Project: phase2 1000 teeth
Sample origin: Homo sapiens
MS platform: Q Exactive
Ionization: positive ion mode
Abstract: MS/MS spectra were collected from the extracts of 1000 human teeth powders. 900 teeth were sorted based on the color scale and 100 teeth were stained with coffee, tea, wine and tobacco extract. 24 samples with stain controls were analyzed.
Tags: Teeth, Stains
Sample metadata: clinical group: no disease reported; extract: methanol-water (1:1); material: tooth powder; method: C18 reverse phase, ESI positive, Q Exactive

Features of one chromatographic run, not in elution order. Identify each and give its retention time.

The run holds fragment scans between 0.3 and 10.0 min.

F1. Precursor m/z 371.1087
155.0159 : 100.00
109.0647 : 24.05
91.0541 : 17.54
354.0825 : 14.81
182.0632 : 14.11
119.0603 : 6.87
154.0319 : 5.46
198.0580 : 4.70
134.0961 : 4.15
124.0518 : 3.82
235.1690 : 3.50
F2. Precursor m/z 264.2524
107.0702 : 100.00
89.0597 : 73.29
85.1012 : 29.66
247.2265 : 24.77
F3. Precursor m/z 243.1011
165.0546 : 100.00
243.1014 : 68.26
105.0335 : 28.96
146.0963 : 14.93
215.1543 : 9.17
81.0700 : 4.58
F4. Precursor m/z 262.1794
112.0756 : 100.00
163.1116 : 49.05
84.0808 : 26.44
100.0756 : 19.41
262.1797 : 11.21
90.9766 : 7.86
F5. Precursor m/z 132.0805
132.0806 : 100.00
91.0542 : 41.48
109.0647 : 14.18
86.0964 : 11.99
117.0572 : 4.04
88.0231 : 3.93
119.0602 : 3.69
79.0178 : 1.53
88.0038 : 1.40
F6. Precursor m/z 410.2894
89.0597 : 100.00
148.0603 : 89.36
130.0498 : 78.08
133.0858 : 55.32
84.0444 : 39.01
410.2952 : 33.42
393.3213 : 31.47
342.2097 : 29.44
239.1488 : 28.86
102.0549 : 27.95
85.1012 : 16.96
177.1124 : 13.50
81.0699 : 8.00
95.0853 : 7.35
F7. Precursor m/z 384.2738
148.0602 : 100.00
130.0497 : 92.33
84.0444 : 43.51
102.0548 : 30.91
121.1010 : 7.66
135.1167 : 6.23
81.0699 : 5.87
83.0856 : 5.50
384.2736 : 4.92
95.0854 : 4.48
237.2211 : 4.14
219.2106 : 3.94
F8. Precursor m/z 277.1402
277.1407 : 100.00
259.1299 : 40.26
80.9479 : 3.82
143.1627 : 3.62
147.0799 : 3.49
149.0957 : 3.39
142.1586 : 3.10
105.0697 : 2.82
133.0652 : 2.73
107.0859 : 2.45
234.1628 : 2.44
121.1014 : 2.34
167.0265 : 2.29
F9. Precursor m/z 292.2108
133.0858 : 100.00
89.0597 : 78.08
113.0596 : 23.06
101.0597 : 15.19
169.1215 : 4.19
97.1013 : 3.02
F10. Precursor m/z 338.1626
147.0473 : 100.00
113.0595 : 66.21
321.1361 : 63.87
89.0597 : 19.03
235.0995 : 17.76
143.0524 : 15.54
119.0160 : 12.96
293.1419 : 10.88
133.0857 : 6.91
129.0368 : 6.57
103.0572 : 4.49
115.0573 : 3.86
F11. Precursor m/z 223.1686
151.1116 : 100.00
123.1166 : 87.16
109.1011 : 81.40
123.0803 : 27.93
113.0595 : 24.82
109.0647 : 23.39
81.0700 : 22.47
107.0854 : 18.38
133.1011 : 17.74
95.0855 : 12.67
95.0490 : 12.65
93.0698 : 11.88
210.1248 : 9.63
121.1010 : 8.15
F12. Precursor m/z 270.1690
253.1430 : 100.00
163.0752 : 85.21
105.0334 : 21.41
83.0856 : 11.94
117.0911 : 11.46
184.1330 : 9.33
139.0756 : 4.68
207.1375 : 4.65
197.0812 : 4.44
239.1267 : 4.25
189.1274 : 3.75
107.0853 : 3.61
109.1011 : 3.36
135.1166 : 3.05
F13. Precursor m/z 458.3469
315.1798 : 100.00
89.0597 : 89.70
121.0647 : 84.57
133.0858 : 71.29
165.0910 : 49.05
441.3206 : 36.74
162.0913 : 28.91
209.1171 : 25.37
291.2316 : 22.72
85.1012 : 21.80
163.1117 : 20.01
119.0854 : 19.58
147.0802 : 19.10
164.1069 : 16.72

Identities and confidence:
F1 (371.1087): Likely formula C16H19NO4S2 ([M+NH4]+, ion C16H23N2O4S2+). Observed at 5.0 min.
Chance of each structure for C16H19NO4S2 [M+NH4]+: CCN(S(=O)(=O)c1ccc(C)cc1)S(=O)(=O)c1ccc(C)cc1: 0.49; CCN(S(=O)(=O)c1ccccc1C)S(=O)(=O)c1ccccc1C: 0.10; something else: 0.41
Assigned peaks: 91.0541 = C7H7+; 109.0647 = C7H9O+; 119.0603 = C7H7N2+; 134.0961 = C9H12N+; 154.0319 = C7H8NOS+; 155.0159 = C7H7O2S+; 182.0632 = C9H12NOS+ (loss of C7H11NO3S); 198.0580 = C9H12NO2S+ (loss of C7H11NO2S); 354.0825 = C16H20NO4S2+ (loss of NH3)
F2 (264.2524): Likely formula C14H30O3 ([M+NH4]+, ion C14H34NO3+). Likely class: Organooxygen compounds. Observed at 5.1 min.
Chance of each structure for C14H30O3 [M+NH4]+: 2-(2-decoxyethoxy)ethanol, CCCCCCCCCCOCCOCCO: 0.30; 2-[2-(8-methylnonoxy)ethoxy]ethanol, CC(C)CCCCCCCOCCOCCO: 0.07; something else: 0.63
Assigned peaks: 85.1012 = C6H13+ (loss of C8H21NO3); 107.0702 = C4H11O3+ (loss of C10H23N); 247.2265 = C14H31O3+ (loss of NH3)
F3 (243.1011): Ion formula C15H15O3+; adduct and structure open. Likely class: Benzene and substituted derivatives. Observed at 4.3 min.
Assigned peaks: 81.0700 = C6H9+ (loss of C9H6O3); 105.0335 = C7H5O+ (loss of C8H10O2); 165.0546 = C9H9O3+ (loss of C6H6); 243.1014 = precursor
F4 (262.1794): Ion formula C16H24NO2+; adduct and structure open. Observed at 4.7 min.
Assigned peaks: 84.0808 = C5H10N+ (loss of C11H14O2); 100.0756 = C5H10NO+ (loss of C11H14O); 112.0756 = C6H10NO+ (loss of C10H14O); 163.1116 = C11H15O+ (loss of C5H9NO); 262.1797 = precursor
F5 (132.0805): Ion formula C9H10N+; adduct and structure open. Likely class: Benzene and substituted derivatives. (p = 0.99). Observed at 3.2 min.
Assigned peaks: 91.0542 = C7H7+ (loss of C2H3N); 132.0806 = precursor
F6 (410.2894): Likely formula C23H39NO5 ([M+H]+, ion C23H40NO5+). Likely class: Carboxylic acids and derivatives. Observed at 5.5 min.
Assigned peaks: 81.0699 = C6H9+; 84.0444 = C4H6NO+; 85.1012 = C6H13+; 95.0853 = C7H11+; 102.0549 = C4H8NO2+; 130.0498 = C5H8NO3+; 148.0603 = C5H10NO4+
F7 (384.2738): [M+H]+ of FA 16:1 amide of glutamic acid, C21H37NO5; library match, given at the level the spectrum supports. Compound class: N-acyl amide. Observed at 5.2 min.
Assigned peaks: 81.0699 = C6H9+; 83.0856 = C6H11+; 84.0444 = C4H6NO+; 95.0854 = C7H11+; 102.0548 = C4H8NO2+; 121.1010 = C9H13+; 130.0497 = C5H8NO3+; 135.1167 = C10H15+; 148.0602 = C5H10NO4+; 219.2106 = C16H27+ (loss of C5H11NO5); 237.2211 = C16H29O+ (loss of C5H9NO4); 384.2736 = precursor
F8 (277.1402): Ion formula C14H22NaO4+; adduct and structure open. Another ion of the same compound would help confirm this. Observed at 3.8 min.
Assigned peaks: 105.0697 = C8H9+ (loss of C6H13NaO4); 107.0859 = C8H11+ (loss of C6H11NaO4); 121.1014 = C9H13+ (loss of C5H9NaO4); 133.0652 = C9H9O+ (loss of C5H13NaO3); 147.0799 = C10H11O+ (loss of C4H11NaO3); 149.0957 = C10H13O+ (loss of C4H9NaO3); 259.1299 = C14H20NaO3+ (loss of H2O); 277.1407 = precursor
F9 (292.2108): Tentative composition C14H30NO5+. Observed at 3.6 min.
Assigned peaks: 89.0597 = C4H9O2+; 101.0597 = C5H9O2+ (loss of C9H21NO3); 113.0596 = C6H9O2+ (loss of C8H21NO3); 133.0858 = C6H13O3+ (loss of C8H17NO2)
F10 (338.1626): Ion formula C14H28NO6S+; adduct and structure open. (p = 0.92). Observed at 3.7 min.
Assigned peaks: 89.0597 = C4H9O2+; 103.0572 = C5H11S+; 113.0595 = C6H9O2+; 119.0160 = C4H7O2S+; 129.0368 = C6H9OS+; 133.0857 = C6H13O3+; 143.0524 = C7H11OS+ (loss of C7H17NO5); 147.0473 = C6H11O2S+ (loss of C8H17NO4); 235.0995 = C10H19O4S+ (loss of C4H9NO2); 293.1419 = C13H25O5S+ (loss of CH3NO); 321.1361 = C14H25O6S+ (loss of NH3)
F11 (223.1686): Ion formula C14H23O2+; adduct and structure open. Observed at 3.8 min.
Chance of each structure: CC=CCOC(=O)C1C(C=C(C)C)C1(C)C as [M+H]+: 0.05; CC(=CCO)CCC=C(C)C1OC(C)C(C)O1 as [M+H-H2O]+: 0.04; 3-hydroxybutan-2-yl (2E)-3,7-dimethylocta-2,6-dienoate, CC(C)=CCCC(C)=CC(=O)OC(C)C(C)O as [M+H-H2O]+: 0.03; something else: 0.88
Assigned peaks: 81.0700 = C6H9+ (loss of C8H14O2); 93.0698 = C7H9+ (loss of C7H14O2); 95.0490 = C6H7O+ (loss of C8H16O); 95.0855 = C7H11+ (loss of C7H12O2); 107.0854 = C8H11+ (loss of C6H12O2); 109.0647 = C7H9O+ (loss of C7H14O); 109.1011 = C8H13+ (loss of C6H10O2); 113.0595 = C6H9O2+ (loss of C8H14); 121.1010 = C9H13+ (loss of C5H10O2); 123.0803 = C8H11O+ (loss of C6H12O); 123.1166 = C9H15+ (loss of C5H8O2); 133.1011 = C10H13+ (loss of C4H10O2); 151.1116 = C10H15O+ (loss of C4H8O)
F12 (270.1690): Tentative composition C14H24NO4+. (p = 0.83). Observed at 3.5 min.
Assigned peaks: 83.0856 = C6H11+ (loss of C8H13NO4); 105.0334 = C7H5O+ (loss of C7H19NO3); 117.0911 = C6H13O2+ (loss of C8H11NO2); 139.0756 = C8H11O2+ (loss of C6H13NO2); 184.1330 = C10H18NO2+ (loss of C4H6O2); 197.0812 = C10H13O4+ (loss of C4H11N); 207.1375 = C13H19O2+ (loss of CH5NO2); 239.1267 = C13H19O4+ (loss of CH5N); 253.1430 = C14H21O4+ (loss of NH3)
F13 (458.3469): Ion formula C25H48NO6+; adduct and structure open. Likely class: Benzene and substituted derivatives. (p = 1.00). Observed at 5.6 min.
Assigned peaks: 85.1012 = C6H13+; 119.0854 = C9H11+; 121.0647 = C8H9O+; 147.0802 = C10H11O+; 162.0913 = C10H12NO+; 163.1117 = C11H15O+; 164.1069 = C10H14NO+; 165.0910 = C10H13O2+; 209.1171 = C12H17O3+; 315.1798 = C16H27O6+ (loss of C9H21N); 441.3206 = C25H45O6+ (loss of NH3)
